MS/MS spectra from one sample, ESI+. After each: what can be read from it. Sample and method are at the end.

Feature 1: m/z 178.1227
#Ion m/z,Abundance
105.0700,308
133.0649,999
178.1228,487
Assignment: The ion is C11H16NO+. Confidence 0.99. Retention time: 1.8 min.
Peaks: 105.0700: C8H9+ (loss of C3H7NO); 133.0649: C9H9O+ (loss of C2H7N); 178.1228: precursor

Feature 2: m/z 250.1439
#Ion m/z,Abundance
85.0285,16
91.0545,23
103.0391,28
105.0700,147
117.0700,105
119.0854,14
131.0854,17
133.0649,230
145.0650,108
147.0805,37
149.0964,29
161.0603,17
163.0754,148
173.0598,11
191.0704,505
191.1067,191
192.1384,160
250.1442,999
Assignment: The ion is C14H20NO3+. Confidence 0.99. Retention time: 1.8 min.
Peaks: 91.0545: C7H7+ (loss of C7H13NO3); 103.0391: C4H7O3+ (loss of C10H13N); 105.0700: C8H9+ (loss of C6H11NO3); 117.0700: C9H9+ (loss of C5H11NO3); 133.0649: C9H9O+ (loss of C5H11NO2); 145.0650: C10H9O+ (loss of C4H11NO2); 147.0805: C10H11O+ (loss of C4H9NO2); 149.0964: C10H13O+ (loss of C4H7NO2); 163.0754: C10H11O2+ (loss of C4H9NO); 191.0704: C11H11O3+ (loss of C3H9N); 191.1067: C12H15O2+ (loss of C2H5NO); 192.1384: C12H18NO+ (loss of C2H2O2); 250.1442: precursor

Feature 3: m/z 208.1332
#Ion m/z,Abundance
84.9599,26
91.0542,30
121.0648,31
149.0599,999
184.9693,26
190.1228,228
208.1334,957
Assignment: The ion is C12H18NO2+. Confidence 0.98. Retention time: 1.9 min.
Peaks: 149.0599: C9H9O2+ (loss of C3H9N); 190.1228: C12H16NO+ (loss of H2O); 208.1334: precursor

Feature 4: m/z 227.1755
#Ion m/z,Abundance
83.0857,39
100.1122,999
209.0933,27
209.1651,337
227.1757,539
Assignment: The ion is C12H23N2O2+. Confidence 1.00. Retention time: 1.9 min.
Peaks: 100.1122: C6H14N+ (loss of C6H9NO2); 209.1651: C12H21N2O+ (loss of H2O); 227.1757: precursor

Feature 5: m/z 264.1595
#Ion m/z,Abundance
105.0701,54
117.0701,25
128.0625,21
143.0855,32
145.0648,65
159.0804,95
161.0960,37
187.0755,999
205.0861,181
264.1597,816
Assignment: The ion is C15H22NO3+. Confidence 0.97. Retention time: 1.9 min.
Peaks: 105.0701: C8H9+ (loss of C7H13NO3); 145.0648: C10H9O+ (loss of C5H13NO2); 159.0804: C11H11O+ (loss of C4H11NO2); 187.0755: C12H11O2+ (loss of C3H11NO); 205.0861: C12H13O3+ (loss of C3H9N); 264.1597: precursor

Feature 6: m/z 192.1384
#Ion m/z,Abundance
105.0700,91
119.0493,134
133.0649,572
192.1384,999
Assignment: The ion is C12H18NO+. Confidence 1.00. Retention time: 1.9 min.
Chance of each structure for C12H18NO [M]+: trimethyl-[2-(4-methylphenyl)-2-oxoethyl]azanium, Cc1ccc(C(=O)C[N+](C)(C)C)cc1 (0.25); none of these (0.75)
Peaks: 105.0700: C8H9+ (loss of C4H9NO); 119.0493: C8H7O+ (loss of C4H11N); 133.0649: C9H9O+ (loss of C3H9N); 192.1384: precursor

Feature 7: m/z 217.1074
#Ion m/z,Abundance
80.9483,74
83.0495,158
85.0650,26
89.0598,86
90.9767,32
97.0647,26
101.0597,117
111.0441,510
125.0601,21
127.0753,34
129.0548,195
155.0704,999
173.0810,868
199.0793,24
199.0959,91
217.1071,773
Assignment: The ion is C10H17O5+. Confidence 0.99. Retention time: 2.0 min.
Peaks: 83.0495: C5H7O+ (loss of C5H10O4); 89.0598: C4H9O2+ (loss of C6H8O3); 101.0597: C5H9O2+ (loss of C5H8O3); 111.0441: C6H7O2+ (loss of C4H10O3); 129.0548: C6H9O3+ (loss of C4H8O2); 155.0704: C8H11O3+ (loss of C2H6O2); 173.0810: C8H13O4+ (loss of C2H4O); 199.0959: C10H15O4+ (loss of H2O); 217.1071: precursor

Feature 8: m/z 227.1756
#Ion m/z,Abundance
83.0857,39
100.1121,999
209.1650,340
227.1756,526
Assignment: The ion is C12H23N2O2+. Confidence 1.00. Retention time: 2.0 min.
Peaks: 100.1121: C6H14N+ (loss of C6H9NO2); 209.1650: C12H21N2O+ (loss of H2O); 227.1756: precursor

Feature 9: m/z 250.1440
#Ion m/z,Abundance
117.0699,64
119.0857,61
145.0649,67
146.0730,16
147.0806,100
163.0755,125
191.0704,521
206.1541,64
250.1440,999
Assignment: The ion is C14H20NO3+. Confidence 0.99. Retention time: 2.0 min.
Peaks: 117.0699: C9H9+ (loss of C5H11NO3); 119.0857: C9H11+ (loss of C5H9NO3); 145.0649: C10H9O+ (loss of C4H11NO2); 147.0806: C10H11O+ (loss of C4H9NO2); 163.0755: C10H11O2+ (loss of C4H9NO); 191.0704: C11H11O3+ (loss of C3H9N); 206.1541: C13H20NO+ (loss of CO2); 250.1440: precursor

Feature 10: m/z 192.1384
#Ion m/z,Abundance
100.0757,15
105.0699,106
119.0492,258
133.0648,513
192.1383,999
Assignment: The ion is C12H18NO+. Confidence 1.00. Retention time: 2.0 min.
Peaks: 105.0699: C8H9+ (loss of C4H9NO); 119.0492: C8H7O+ (loss of C4H11N); 133.0648: C9H9O+ (loss of C3H9N); 192.1383: precursor

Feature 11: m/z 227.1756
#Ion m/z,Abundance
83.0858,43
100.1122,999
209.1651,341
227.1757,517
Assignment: The ion is C12H23N2O2+. Confidence 1.00. Retention time: 2.1 min.
Peaks: 83.0858: C6H11+ (loss of C6H12N2O2); 100.1122: C6H14N+ (loss of C6H9NO2); 209.1651: C12H21N2O+ (loss of H2O); 227.1757: precursor

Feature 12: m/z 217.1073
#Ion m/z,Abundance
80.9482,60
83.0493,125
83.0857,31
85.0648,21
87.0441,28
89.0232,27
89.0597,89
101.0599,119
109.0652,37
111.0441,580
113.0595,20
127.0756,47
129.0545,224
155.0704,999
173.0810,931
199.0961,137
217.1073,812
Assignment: The ion is C10H17O5+. Confidence 0.99. Retention time: 2.1 min.
Peaks: 83.0493: C5H7O+ (loss of C5H10O4); 89.0597: C4H9O2+ (loss of C6H8O3); 101.0599: C5H9O2+ (loss of C5H8O3); 111.0441: C6H7O2+ (loss of C4H10O3); 127.0756: C7H11O2+ (loss of C3H6O3); 129.0545: C6H9O3+ (loss of C4H8O2); 155.0704: C8H11O3+ (loss of C2H6O2); 173.0810: C8H13O4+ (loss of C2H4O); 199.0961: C10H15O4+ (loss of H2O); 217.1073: precursor

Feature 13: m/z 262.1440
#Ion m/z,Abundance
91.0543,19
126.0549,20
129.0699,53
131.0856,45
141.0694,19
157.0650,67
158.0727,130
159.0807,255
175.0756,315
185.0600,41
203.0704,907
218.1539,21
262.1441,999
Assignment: The ion is C15H20NO3+. Confidence 1.00. Retention time: 2.1 min.
Peaks: 129.0699: C10H9+ (loss of C5H11NO3); 131.0856: C10H11+ (loss of C5H9NO3); 157.0650: C11H9O+ (loss of C4H11NO2); 158.0727: C11H10O+•; 159.0807: C11H11O+ (loss of C4H9NO2); 175.0756: C11H11O2+ (loss of C4H9NO); 185.0600: C12H9O2+ (loss of C3H11NO); 203.0704: C12H11O3+ (loss of C3H9N); 262.1441: precursor

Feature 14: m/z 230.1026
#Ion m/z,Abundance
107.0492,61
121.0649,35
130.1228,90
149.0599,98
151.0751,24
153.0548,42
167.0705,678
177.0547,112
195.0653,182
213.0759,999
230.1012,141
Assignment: The ion is C10H16NO5+. Confidence 1.00. Retention time: 2.1 min.
Peaks: 107.0492: C7H7O+ (loss of C3H9NO4); 130.1228: C7H16NO+ (loss of C3O4); 149.0599: C9H9O2+ (loss of CH7NO3); 153.0548: C8H9O3+ (loss of C2H7NO2); 167.0705: C9H11O3+ (loss of CH5NO2); 177.0547: C10H9O3+ (loss of 2 H2O + NH3); 195.0653: C10H11O4+ (loss of H2O + NH3); 213.0759: C10H13O5+ (loss of NH3); 230.1012: precursor

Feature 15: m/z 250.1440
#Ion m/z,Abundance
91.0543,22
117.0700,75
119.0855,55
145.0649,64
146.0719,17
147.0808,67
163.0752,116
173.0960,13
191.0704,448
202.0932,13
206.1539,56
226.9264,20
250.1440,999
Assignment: The ion is C14H20NO3+. Confidence 1.00. Retention time: 2.1 min.
Peaks: 91.0543: C7H7+ (loss of C7H13NO3); 117.0700: C9H9+ (loss of C5H11NO3); 119.0855: C9H11+ (loss of C5H9NO3); 145.0649: C10H9O+ (loss of C4H11NO2); 147.0808: C10H11O+ (loss of C4H9NO2); 163.0752: C10H11O2+ (loss of C4H9NO); 191.0704: C11H11O3+ (loss of C3H9N); 206.1539: C13H20NO+ (loss of CO2); 250.1440: precursor

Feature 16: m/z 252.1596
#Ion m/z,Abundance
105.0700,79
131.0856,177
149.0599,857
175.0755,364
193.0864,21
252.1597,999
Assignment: The ion is C14H22NO3+. Confidence 0.99. Retention time: 2.1 min.
Peaks: 105.0700: C8H9+ (loss of C6H13NO3); 131.0856: C10H11+ (loss of C4H11NO3); 149.0599: C9H9O2+ (loss of C5H13NO); 175.0755: C11H11O2+ (loss of C3H11NO); 252.1597: precursor

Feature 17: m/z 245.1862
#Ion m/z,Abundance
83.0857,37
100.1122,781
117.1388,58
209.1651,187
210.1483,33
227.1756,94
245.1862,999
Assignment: Ion C12H25N2O3+, likely [M+H]+ of C12H24N2O3; structure open. Confidence 0.99. Retention time: 2.1 min.
Chance of each structure for C12H24N2O3 [M+H]+: 6-(6-aminohexylamino)-6-oxohexanoic acid, NCCCCCCNC(=O)CCCCC(=O)O (in silico) (0.22); none of these (0.78)
Peaks: 83.0857: C6H11+ (loss of C6H14N2O3); 100.1122: C6H14N+ (loss of C6H11NO3); 117.1388: C6H17N2+ (loss of C6H8O3); 209.1651: C12H21N2O+ (loss of 2 H2O); 210.1483: C12H20NO2+ (loss of H2O + NH3); 227.1756: C12H23N2O2+ (loss of H2O); 245.1862: precursor

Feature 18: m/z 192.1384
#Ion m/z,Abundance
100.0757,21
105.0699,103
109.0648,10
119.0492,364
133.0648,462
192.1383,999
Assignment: The ion is C12H18NO+. Confidence 1.00. Retention time: 2.1 min.
Peaks: 100.0757: C5H10NO+ (loss of C7H8); 105.0699: C8H9+ (loss of C4H9NO); 119.0492: C8H7O+ (loss of C4H11N); 133.0648: C9H9O+ (loss of C3H9N); 192.1383: precursor

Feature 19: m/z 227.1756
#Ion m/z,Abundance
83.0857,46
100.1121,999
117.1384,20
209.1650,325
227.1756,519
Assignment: The ion is C12H23N2O2+. Confidence 1.00. Retention time: 2.1 min.
Peaks: 83.0857: C6H11+ (loss of C6H12N2O2); 100.1121: C6H14N+ (loss of C6H9NO2); 209.1650: C12H21N2O+ (loss of H2O); 227.1756: precursor

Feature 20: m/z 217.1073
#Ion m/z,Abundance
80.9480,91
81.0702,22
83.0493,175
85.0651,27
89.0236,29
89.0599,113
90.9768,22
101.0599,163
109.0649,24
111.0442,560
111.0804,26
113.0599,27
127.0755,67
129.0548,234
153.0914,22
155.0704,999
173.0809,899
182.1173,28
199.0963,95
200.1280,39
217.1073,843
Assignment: The ion is C10H17O5+. Confidence 0.99. Retention time: 2.2 min.
Peaks: 83.0493: C5H7O+ (loss of C5H10O4); 89.0599: C4H9O2+ (loss of C6H8O3); 101.0599: C5H9O2+ (loss of C5H8O3); 111.0442: C6H7O2+ (loss of C4H10O3); 127.0755: C7H11O2+ (loss of C3H6O3); 129.0548: C6H9O3+ (loss of C4H8O2); 155.0704: C8H11O3+ (loss of C2H6O2); 173.0809: C8H13O4+ (loss of C2H4O); 199.0963: C10H15O4+ (loss of H2O); 217.1073: precursor

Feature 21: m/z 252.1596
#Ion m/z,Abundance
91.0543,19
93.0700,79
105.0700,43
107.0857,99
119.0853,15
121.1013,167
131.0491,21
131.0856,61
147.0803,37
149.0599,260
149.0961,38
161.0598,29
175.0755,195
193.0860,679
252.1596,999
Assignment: The ion is C14H22NO3+. Confidence 1.00. Retention time: 2.2 min.
Peaks: 93.0700: C7H9+ (loss of C7H13NO3); 105.0700: C8H9+ (loss of C6H13NO3); 107.0857: C8H11+ (loss of C6H11NO3); 121.1013: C9H13+ (loss of C5H9NO3); 131.0856: C10H11+ (loss of C4H11NO3); 147.0803: C10H11O+ (loss of C4H11NO2); 149.0599: C9H9O2+ (loss of C5H13NO); 149.0961: C10H13O+ (loss of C4H9NO2); 175.0755: C11H11O2+ (loss of C3H11NO); 193.0860: C11H13O3+ (loss of C3H9N); 252.1596: precursor

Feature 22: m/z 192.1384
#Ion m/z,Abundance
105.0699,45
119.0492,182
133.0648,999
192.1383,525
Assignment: The ion is C12H18NO+. Confidence 0.99. Retention time: 2.2 min.
Peaks: 105.0699: C8H9+ (loss of C4H9NO); 119.0492: C8H7O+ (loss of C4H11N); 133.0648: C9H9O+ (loss of C3H9N); 192.1383: precursor

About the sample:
Instrument: Q Exactive
Run type: blank
Data set: Moorea2021 Diel PearlJam Recharge
Accession: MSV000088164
